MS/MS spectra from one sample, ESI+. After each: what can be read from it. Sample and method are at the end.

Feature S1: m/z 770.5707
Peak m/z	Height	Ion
86.097	0.07
98.984	0.04	H4O4P+
125.000	0.11	C2H6O4P+
184.075	1.00	C12H10NO+
767.582	0.04
770.576	0.36	C43H81NO8P+ precursor
What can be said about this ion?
The ion is C43H81NO8P+. Class: Glycerophospholipids. Retention 11.2 min.

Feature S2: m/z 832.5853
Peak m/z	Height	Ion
86.097	0.05	C5H12N+
125.002	0.10
146.983	0.11
184.074	1.00	C5H15NO4P+
185.077	0.09
258.003	0.04
478.323	0.06
550.323	0.04
646.507	0.04
769.487	0.05
828.544	0.13
829.495	0.05
829.555	0.18
830.493	0.03
830.556	0.04
832.586	0.22	C48H83NO8P+ precursor
Best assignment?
[M+H]+ of PC 40:7, C48H82NO8P. Retention 11.1 min.

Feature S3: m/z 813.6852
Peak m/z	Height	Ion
125.000	0.05	C2H6O4P+
184.075	1.00	C12H10NO+
185.079	0.18
186.078	0.12
806.569	0.05
809.582	0.15
810.589	0.08
813.690	0.12	C47H94N2O6P+ precursor
Annotation?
SM 42:2;O2, C47H93N2O6P, [M+H]+; sphingomyelin by its class-specific fragments. Retention 11.1 min.

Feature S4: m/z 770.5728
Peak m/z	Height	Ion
86.097	0.03
125.000	0.07	C2H6O4P+
184.074	1.00	C5H15NO4P+
185.075	0.03
186.077	0.04
768.560	0.04
770.572	0.19	C43H81NO8P+ precursor
Best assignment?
The ion is C43H81NO8P+. Class: Glycerophospholipids. Retention 11.4 min.

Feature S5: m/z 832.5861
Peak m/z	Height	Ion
86.097	0.04
125.000	0.07	C2H6O4P+
184.074	1.00	C5H15NO4P+
185.077	0.09
832.586	0.21	C48H83NO8P+ precursor
Best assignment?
[M+H]+ of PC 40:7, C48H82NO8P (rule-based lipid annotation). Retention 11.3 min.

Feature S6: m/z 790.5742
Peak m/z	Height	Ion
86.097	0.05	C5H12N+
124.088	0.04
125.000	0.09	C2H6O4P+
166.063	0.03
184.074	1.00	C5H15NO4P+
185.075	0.05
786.572	0.03
790.574	0.13	C46H81NO7P+ precursor
Identity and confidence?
ether phosphatidylcholine; PC O-38:7; C46H80NO7P; [M+H]+. Retention 11.8 min.

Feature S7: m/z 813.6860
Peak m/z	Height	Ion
86.096	0.04
104.109	0.03
125.000	0.07	C2H6O4P+
184.074	1.00	C5H15NO4P+
185.074	0.06
186.078	0.04
187.080	0.03
809.582	0.13
810.589	0.03
813.688	0.11	C47H94N2O6P+ precursor
Identity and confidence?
Level 3: SM 42:2;O2 | C47H93N2O6P | [M+H]+. Retention 11.1 min.

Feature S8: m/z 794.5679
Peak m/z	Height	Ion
86.099	0.04
125.002	0.12
184.074	1.00	C5H15NO4P+
185.077	0.07
651.529	0.05
652.527	0.03
653.562	0.03
790.583	0.04
792.589	0.03
794.569	0.18	C45H81NO8P+ precursor
What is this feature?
The ion is C45H81NO8P+. Class: Glycerophospholipids. Retention 11.3 min.

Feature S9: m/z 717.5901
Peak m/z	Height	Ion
107.050	0.04
147.083	0.04
149.061	0.05	C9H9O2+
163.116	0.05
184.075	1.00	C12H10NO+
185.079	0.07
203.152	0.03
323.151	0.08
324.161	0.03
380.221	0.07
381.214	0.03
490.218	0.05
491.223	0.04
546.278	0.03
602.334	0.03
717.591	0.26	C40H82N2O6P+ precursor
Best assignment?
sphingomyelin; SM 35:1;O2; C40H81N2O6P; [M+H]+. Retention 11.1 min.

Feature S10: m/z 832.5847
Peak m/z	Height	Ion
86.097	0.08
125.001	0.09	C2H6O4P+
146.980	0.04
184.074	1.00	C5H15NO4P+
185.077	0.06
647.506	0.05
829.486	0.05
830.502	0.05
830.571	0.13
832.583	0.16	C48H83NO8P+ precursor
Which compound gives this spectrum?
Ion C48H83NO8P+, likely [M+H]+ of C48H82NO8P; structure open. Class: Glycerophospholipids. Retention 11.8 min.

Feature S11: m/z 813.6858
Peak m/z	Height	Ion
125.000	0.13	C2H6O4P+
184.074	1.00	C5H15NO4P+
185.078	0.08
186.076	0.04
809.588	0.20
810.596	0.12
813.678	0.06	C47H94N2O6P+ precursor
Which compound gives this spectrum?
Fragments are those of a sphingomyelin. Mass fits SM 42:2;O2, C47H93N2O6P, as [M+H]+. Retention 11.3 min.

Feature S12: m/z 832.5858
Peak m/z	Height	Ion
86.100	0.04
125.001	0.06	C2H6O4P+
146.981	0.07
184.074	1.00	C5H15NO4P+
829.506	0.05
830.561	0.11
832.581	0.21	C48H83NO8P+ precursor
Identity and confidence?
Ion C48H83NO8P+, likely [M+H]+ of C48H82NO8P; structure open. Class: Glycerophospholipids. Retention 11.8 min.

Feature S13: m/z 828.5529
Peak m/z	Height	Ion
86.096	0.04	C5H12N+
124.999	0.08
184.074	1.00
185.075	0.03
828.549	0.05	C46H80NNaO8P+ precursor
Which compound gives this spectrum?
The ion is C46H80NNaO8P+. Class: Glycerophospholipids. Another ion of the same compound would help confirm this. Retention 11.3 min.

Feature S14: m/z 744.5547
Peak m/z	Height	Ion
125.000	0.05	C2H6O4P+
184.074	1.00	C5H15NO4P+
185.076	0.06
744.555	0.40	C41H79NO8P+ precursor
What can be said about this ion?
The ion is C41H79NO8P+. Class: Glycerophospholipids. Retention 11.1 min.

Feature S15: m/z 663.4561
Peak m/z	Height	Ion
136.052	0.12
167.002	0.08
174.993	0.09
184.079	0.22
240.095	0.08
262.183	0.08
315.135	0.08
327.077	0.43	C18H16O4P+
328.074	0.22
383.145	0.34
439.203	0.44	C26H32O4P+
440.202	0.12
442.221	0.07
480.738	0.08
495.264	1.00	C30H40O4P+
496.272	0.29	C30H41O4P+•
551.329	0.41	C34H48O4P+
552.334	0.17
607.387	0.18
608.407	0.12
625.883	0.09
663.453	0.70	C42H64O4P+ precursor
What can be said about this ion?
The ion is C42H64O4P+. Class: Organic phosphoric acids and derivatives. Retention 11.4 min.
Possible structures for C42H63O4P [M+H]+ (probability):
- Tris(2,4-di-tert-butylphenyl)phosphate, CC(C)(C)c1ccc(OP(=O)(Oc2ccc(C(C)(C)C)cc2C(C)(C)C)Oc2ccc(C(C)(C)C)cc2C(C)(C)C)c(C(C)(C)C)c1 0.15
- other 0.85

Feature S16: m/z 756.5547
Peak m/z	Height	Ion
86.098	0.06
125.000	0.08	C2H6O4P+
184.074	1.00	C5H15NO4P+
185.078	0.04
611.543	0.03
753.387	0.03
753.557	0.04
756.551	0.25	C42H79NO8P+ precursor
Identity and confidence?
Fragments are those of a phosphatidylcholine. Mass fits PC 34:3, C42H78NO8P, as [M+H]+. Retention 11.6 min.

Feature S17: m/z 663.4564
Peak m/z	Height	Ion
98.074	0.06
147.120	0.07
181.986	0.06
292.832	0.06
327.079	0.16
328.080	0.14
363.173	0.08
383.140	0.31	C22H24O4P+
384.144	0.06
434.148	0.05
439.204	0.51	C26H32O4P+
440.212	0.09
494.764	0.05
495.265	1.00	C30H40O4P+
496.272	0.39	C30H41O4P+•
497.267	0.06
551.331	0.27	C34H48O4P+
552.336	0.09
607.391	0.48	C38H56O4P+
608.395	0.13
609.394	0.05
663.454	0.91	C42H64O4P+ precursor
Annotation?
Level 3: C42H63O4P | [M+H]+ | Tris(2,4-di-tert-butylphenyl)phosphate or isomer | CC(C)(C)c1ccc(OP(=O)(Oc2ccc(C(C)(C)C)cc2C(C)(C)C)Oc2ccc(C(C)(C)C)cc2C(C)(C)C)c(C(C)(C)C)c1. Compound class: Organic acids and derivatives > Organic phosphoric acids and derivatives. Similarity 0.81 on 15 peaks. Retention 11.6 min.

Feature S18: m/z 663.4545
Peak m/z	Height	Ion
251.046	0.16
252.056	0.04
327.080	0.56
328.082	0.08
383.140	0.54	C22H24O4P+
384.143	0.15
439.206	0.63
440.208	0.18
495.268	1.00	C30H40O4P+
496.272	0.33
497.267	0.05
551.334	0.28
552.328	0.19
607.306	0.03
607.391	0.53	C38H56O4P+
608.394	0.30
609.391	0.04
663.455	0.93	C42H64O4P+ precursor
Which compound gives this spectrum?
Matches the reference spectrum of Tris(2,4-di-tert-butylphenyl)phosphate. Formula C42H63O4P, ion [M+H]+, structure CC(C)(C)c1ccc(OP(=O)(Oc2ccc(C(C)(C)C)cc2C(C)(C)C)Oc2ccc(C(C)(C)C)cc2C(C)(C)C)c(C(C)(C)C)c1. Compound class: Organic acids and derivatives > Organic phosphoric acids and derivatives. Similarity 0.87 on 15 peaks. Retention 11.8 min.

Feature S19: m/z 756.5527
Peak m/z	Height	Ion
125.001	0.08	C2H6O4P+
184.075	1.00	C12H10NO+
185.076	0.08
754.547	0.09
756.551	0.24	C42H79NO8P+ precursor
Identity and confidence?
PC 34:3, C42H78NO8P, [M+H]+; phosphatidylcholine by its class-specific fragments. Retention 11.6 min.

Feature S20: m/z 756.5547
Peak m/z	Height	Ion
86.097	0.03
125.000	0.06	C2H6O4P+
184.074	1.00
185.077	0.07
756.555	0.42	C42H79NO8P+ precursor
Which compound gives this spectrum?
[M+H]+ of PC 34:3, C42H78NO8P (rule-based lipid annotation). Retention 11.1 min.

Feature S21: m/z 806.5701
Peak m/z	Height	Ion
86.098	0.04
125.001	0.07	C2H6O4P+
184.074	1.00	C5H15NO4P+
185.077	0.06
806.570	0.24	C46H81NO8P+ precursor
What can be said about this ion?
Lipid: PC 38:6 (C46H80NO8P, [M+H]+). Retention 11.4 min.

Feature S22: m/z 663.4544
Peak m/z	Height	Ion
251.046	0.07
252.048	0.04
327.079	0.42
328.081	0.10
329.095	0.03
383.138	0.36
384.145	0.07
439.205	0.65	C26H32O4P+
440.211	0.09
495.200	0.04
495.267	1.00	C30H40O4P+
496.270	0.32
497.275	0.06
551.328	0.23	C34H48O4P+
552.334	0.13	C34H49O4P+•
607.394	0.56	C38H56O4P+
608.398	0.28
609.402	0.04
663.456	0.98	C42H64O4P+ precursor
Which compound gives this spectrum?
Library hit: Tris(2,4-di-tert-butylphenyl)phosphate; C42H63O4P; [M+H]+; C(C)(C)(C)c1ccc(OP(=O)(Oc2ccc(C(C)(C)C)cc2C(C)(C)C)Oc2ccc(C(C)(C)C)cc2C(C)(C)C)c(C(C)(C)C)c1. Class: Organic phosphoric acids and derivatives. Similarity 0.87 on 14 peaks. Retention 11.8 min.

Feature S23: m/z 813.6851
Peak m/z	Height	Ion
125.001	0.07	C2H6O4P+
184.074	1.00	C5H15NO4P+
185.078	0.17
186.077	0.04
809.586	0.18
810.585	0.05
813.682	0.07	C47H94N2O6P+ precursor
What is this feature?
sphingomyelin; SM 42:2;O2; C47H93N2O6P; [M+H]+. Sum composition; the individual chains are not resolved. Retention 11.3 min.

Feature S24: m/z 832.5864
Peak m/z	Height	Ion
125.000	0.06	C2H6O4P+
146.981	0.03
184.074	1.00	C5H15NO4P+
185.079	0.06
828.545	0.07
829.513	0.03
829.561	0.08
830.557	0.03
832.582	0.26	C48H83NO8P+ precursor
What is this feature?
Ion C48H83NO8P+, likely [M+H]+ of C48H82NO8P; structure open. Class: Glycerophospholipids. Retention 11.2 min.

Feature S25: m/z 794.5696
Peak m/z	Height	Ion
86.097	0.09	C5H12N+
110.063	0.04
123.084	0.04
124.999	0.14
184.074	1.00	C5H15NO4P+
185.075	0.09
197.066	0.04
271.119	0.04
341.316	0.05
385.232	0.04
409.256	0.04
471.224	0.04
574.493	0.04	C33H69NO4P+
595.346	0.05
623.539	0.04
651.541	0.13
652.552	0.04
653.538	0.04
705.551	0.04
778.462	0.04
791.586	0.08
794.573	0.23	C45H81NO8P+ precursor
What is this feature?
The ion is C45H81NO8P+. Class: Glycerophospholipids. Retention 11.1 min.

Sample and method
Organism: Homo sapiens
Acquired on: maXis 4G
Preparation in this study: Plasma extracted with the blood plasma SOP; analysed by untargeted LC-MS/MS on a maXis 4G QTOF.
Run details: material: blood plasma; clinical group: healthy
Data set: Nobel twin study blood plasma
Keywords: blood, serum, twins, NAFLD, Cirrhosis
Repository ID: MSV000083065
